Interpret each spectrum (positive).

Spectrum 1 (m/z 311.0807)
[(92.050, 21.2%) [C6H6N+],(108.045, 42.2%) [C6H6NO+],(155.069, 6.1%),(156.011, 75.7%) [C6H6NO2S+],(156.077, 91.2%) [C6H10N3O2+],(157.015, 5.8%),(157.080, 6.1%),(218.023, 13.6%) [C6H8N3O4S+],(245.103, 20.6%) [C12H13N4O2+],(311.081, 100.0%) [precursor]]
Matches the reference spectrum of Sulfadimethoxine. Formula C12H14N4O4S, ion [M+H]+, structure COc1cc(NS(=O)(=O)c2ccc(N)cc2)nc(OC)n1. Could also be Sulfadoxine (COc1ncnc(NS(=O)(=O)c2ccc(N)cc2)c1OC). Compound class: Benzene and substituted derivatives. tR 203 s.

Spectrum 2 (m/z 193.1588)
[(81.070, 84.6%) [C6H9+],(93.070, 45.5%) [C7H9+],(95.086, 36.3%) [C7H11+],(107.086, 36.6%) [C8H11+],(119.086, 34.1%) [C9H11+],(130.017, 30.3%),(133.101, 57.0%) [C10H13+],(135.044, 92.9%),(135.117, 100.0%) [C10H15+],(149.060, 33.5%)]
Ion formula C13H21O+; adduct and structure open. Estimated probability 1.00. tR 206 s.
Candidates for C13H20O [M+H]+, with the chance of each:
- Ionone, CC(=O)C=CC1C(C)=CCCC1(C)C: 0.15
- none of these: 0.85

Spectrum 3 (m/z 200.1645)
[(67.055, 39.1%) [C5H7+],(69.071, 20.2%) [C5H9+],(71.050, 23.0%) [C4H7O+],(81.070, 100.0%) [C6H9+],(85.065, 51.7%) [C5H9O+],(95.086, 100.0%) [C7H11+],(128.951, 25.4%),(147.117, 53.0%) [C11H15+],(165.127, 33.0%) [C11H17O+],(183.138, 17.6%) [C11H19O2+]]
Ion formula C11H22NO2+; adduct and structure open. Estimated probability 0.96. tR 203 s.

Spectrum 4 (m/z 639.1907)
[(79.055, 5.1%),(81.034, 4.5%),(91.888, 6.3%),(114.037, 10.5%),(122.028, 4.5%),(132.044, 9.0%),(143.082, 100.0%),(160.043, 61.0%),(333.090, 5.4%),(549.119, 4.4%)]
Unassigned. tR 203 s.

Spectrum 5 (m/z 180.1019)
[(93.070, 5.3%) [C7H9+],(99.044, 29.2%) [C5H7O2+],(111.969, 22.5%),(120.081, 11.6%) [C8H10N+],(123.081, 8.9%) [C8H11O+],(134.096, 100.0%) [C9H12N+],(135.100, 12.6%),(162.091, 74.2%) [C10H12NO+],(163.094, 8.9%),(180.102, 84.2%) [precursor]]
Ion C10H14NO2+, likely [M+H]+ of C10H13NO2; structure open. Estimated probability 0.95. tR 197 s.

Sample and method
Organism: Homo sapiens
Instrument: Q Exactive
Study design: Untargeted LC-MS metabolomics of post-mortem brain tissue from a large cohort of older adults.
Material: brain tissue
Title: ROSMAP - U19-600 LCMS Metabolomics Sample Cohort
Keywords: brain
